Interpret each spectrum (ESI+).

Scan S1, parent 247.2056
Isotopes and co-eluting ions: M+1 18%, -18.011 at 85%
m/z:67.054; intensity:5; label:C5H7+,
m/z:79.054; intensity:8; label:C6H7+,
m/z:91.054; intensity:5; label:C7H7+,
m/z:93.070; intensity:11; label:C7H9+,
m/z:95.086; intensity:5; label:C7H11+,
m/z:107.086; intensity:6; label:C8H11+,
m/z:121.101; intensity:17; label:C9H13+,
m/z:131.086; intensity:10; label:C10H11+,
m/z:133.101; intensity:8; label:C10H13+,
m/z:135.117; intensity:7; label:C10H15+,
m/z:145.101; intensity:9; label:C11H13+,
m/z:149.096; intensity:9; label:C10H13O+,
m/z:159.117; intensity:6; label:C12H15+,
m/z:163.112; intensity:7; label:C11H15O+,
m/z:163.148; intensity:7; label:C12H19+,
m/z:173.132; intensity:6; label:C13H17+,
m/z:229.195; intensity:21; label:C17H25+,
m/z:247.206; intensity:100; label:precursor
Interpretation: The ion is C17H27O+. Confidence 1.00. tR 732 s. Collision energy 32.

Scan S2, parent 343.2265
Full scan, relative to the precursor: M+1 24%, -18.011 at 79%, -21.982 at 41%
m/z:81.070; intensity:20; label:C6H9+,
m/z:95.086; intensity:17; label:C7H11+,
m/z:105.070; intensity:14; label:C8H9+,
m/z:107.086; intensity:14; label:C8H11+,
m/z:119.085; intensity:15; label:C9H11+,
m/z:131.085; intensity:16; label:C10H11+,
m/z:133.065; intensity:17; label:C9H9O+,
m/z:137.096; intensity:20,
m/z:145.065; intensity:14; label:C10H9O+,
m/z:145.102; intensity:15; label:C11H13+,
m/z:171.081; intensity:18; label:C12H11O+,
m/z:173.097; intensity:16; label:C12H13O+,
m/z:201.126; intensity:13,
m/z:213.128; intensity:44; label:C15H17O+,
m/z:231.138; intensity:17,
m/z:307.205; intensity:18; label:C22H27O+,
m/z:325.217; intensity:71; label:C22H29O2+,
m/z:343.228; intensity:100; label:precursor
Interpretation: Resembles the [M+H]+ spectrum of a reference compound (CCCCC=CC=CC1=C(C=CCCCCC(=O)O)CCC1=O, m/z 317.2111); the precursor differs by +C2H2. Likely C22H30O3, observed as [M+H]+. The scaffold is a hypothesis. tR 701 s. Collision energy 32.

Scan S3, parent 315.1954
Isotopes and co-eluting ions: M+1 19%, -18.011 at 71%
m/z:79.055; intensity:9; label:C6H7+,
m/z:81.070; intensity:14; label:C6H9+,
m/z:107.085; intensity:10; label:C8H11+,
m/z:131.085; intensity:12; label:C10H11+,
m/z:145.101; intensity:9; label:C11H13+,
m/z:169.101; intensity:10; label:C13H13+,
m/z:171.117; intensity:10; label:C13H15+,
m/z:183.116; intensity:10; label:C14H15+,
m/z:185.096; intensity:9; label:C13H13O+,
m/z:195.117; intensity:9; label:C15H15+,
m/z:199.112; intensity:11; label:C14H15O+,
m/z:201.127; intensity:11; label:C14H17O+,
m/z:213.127; intensity:26; label:C15H17O+,
m/z:251.181; intensity:9,
m/z:261.164; intensity:11,
m/z:279.175; intensity:29; label:C20H23O+,
m/z:297.185; intensity:78; label:C20H25O2+,
m/z:315.195; intensity:100; label:precursor
Interpretation: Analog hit: prostaglandin J2 | CCCCCC(O)C=CC1=C(C=CCCCCC(=O)O)CCC1=O | [M+H-H2O]+ | delta -2.0157 | -H2. That gives C20H27O3+. The scaffold is a hypothesis. tR 694 s. Collision energy 32.

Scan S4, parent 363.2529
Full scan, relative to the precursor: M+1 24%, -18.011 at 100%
m/z:81.070; intensity:19; label:C6H9+,
m/z:93.070; intensity:15; label:C7H9+,
m/z:95.086; intensity:17; label:C7H11+,
m/z:105.070; intensity:16; label:C8H9+,
m/z:107.086; intensity:12; label:C8H11+,
m/z:119.086; intensity:10; label:C9H11+,
m/z:121.101; intensity:14,
m/z:131.086; intensity:16; label:C10H11+,
m/z:133.101; intensity:10; label:C10H13+,
m/z:143.086; intensity:12; label:C11H11+,
m/z:145.101; intensity:17; label:C11H13+,
m/z:147.117; intensity:10; label:C11H15+,
m/z:159.117; intensity:15; label:C12H15+,
m/z:171.117; intensity:12; label:C13H15+,
m/z:299.239; intensity:11,
m/z:317.249; intensity:14; label:C21H33O2+,
m/z:327.232; intensity:100; label:C22H31O2+,
m/z:345.243; intensity:80; label:C22H33O3+
Interpretation: Level 3: related to the [M+H-H2O]+ ion of Prostaglandin A1, CCCCCC(O)C=CC1C=CC(=O)C1CCCCCCC(=O)O, with +C2H4O (+44.0262 Da). Ion formula C22H35O4+. The link is tentative. tR 683 s. Collision energy 32.

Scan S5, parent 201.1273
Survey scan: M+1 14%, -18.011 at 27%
m/z:55.018; intensity:6; label:C3H3O+,
m/z:91.054; intensity:4; label:C7H7+,
m/z:105.070; intensity:5; label:C8H9+,
m/z:117.070; intensity:8; label:C9H9+,
m/z:119.086; intensity:7; label:C9H11+,
m/z:131.086; intensity:20; label:C10H11+,
m/z:133.065; intensity:6; label:C9H9O+,
m/z:141.070; intensity:5; label:C11H9+,
m/z:145.065; intensity:9; label:C10H9O+,
m/z:145.101; intensity:12; label:C11H13+,
m/z:155.086; intensity:18; label:C12H11+,
m/z:157.101; intensity:7; label:C12H13+,
m/z:159.081; intensity:13; label:C11H11O+,
m/z:159.117; intensity:16; label:C12H15+,
m/z:173.096; intensity:9; label:C12H13O+,
m/z:173.133; intensity:14; label:C13H17+,
m/z:183.117; intensity:21; label:C14H15+,
m/z:201.128; intensity:100; label:precursor
Interpretation: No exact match. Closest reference: 8a-methyl-3,5-dimethylidene-dodecahydronaphtho[2,3-b]furan-2-one, C=C1C(=O)OC2CC3(C)CCCC(=C)C3CC12 ([M+H-H2O]+ 215.1430), shifted by -14.0157 (-CH2). Ion formula C14H17O+. The link is tentative. tR 732 s. Collision energy 32.

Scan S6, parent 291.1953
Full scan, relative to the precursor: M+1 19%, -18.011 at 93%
m/z:81.070; intensity:12; label:C6H9+,
m/z:91.054; intensity:20; label:C7H7+,
m/z:93.070; intensity:17; label:C7H9+,
m/z:105.070; intensity:33; label:C8H9+,
m/z:119.086; intensity:39; label:C9H11+,
m/z:121.101; intensity:20,
m/z:131.086; intensity:14; label:C10H11+,
m/z:133.101; intensity:25; label:C10H13+,
m/z:147.080; intensity:25; label:C10H11O+,
m/z:161.095; intensity:22,
m/z:161.131; intensity:12,
m/z:203.179; intensity:14,
m/z:227.179; intensity:16; label:C17H23+,
m/z:245.190; intensity:52; label:C17H25O+,
m/z:247.206; intensity:51,
m/z:263.200; intensity:25,
m/z:273.184; intensity:66; label:C18H25O2+,
m/z:291.194; intensity:100; label:precursor
Interpretation: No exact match. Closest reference: Prostaglandin A1, CCCCCC(O)C=CC1C=CC(=O)C1CCCCCCC(=O)O ([M+H-H2O]+ 319.2268), shifted by -28.0313 (-C2H4). Ion formula C18H27O3+. Treat the relationship as a lead only. tR 732 s. Collision energy 32.

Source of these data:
Acquired on: Thermo Q Exactive HF-X Orbitrap
Preparation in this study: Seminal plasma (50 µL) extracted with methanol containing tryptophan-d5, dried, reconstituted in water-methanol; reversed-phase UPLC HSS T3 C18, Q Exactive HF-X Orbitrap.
Run type: pooled QC
Sample metadata: chromatography: Reversed phase; Acquity UPLC HSS T3 C18 (100 x 2.1mm, 1.8um); material: Seminal plasma
Data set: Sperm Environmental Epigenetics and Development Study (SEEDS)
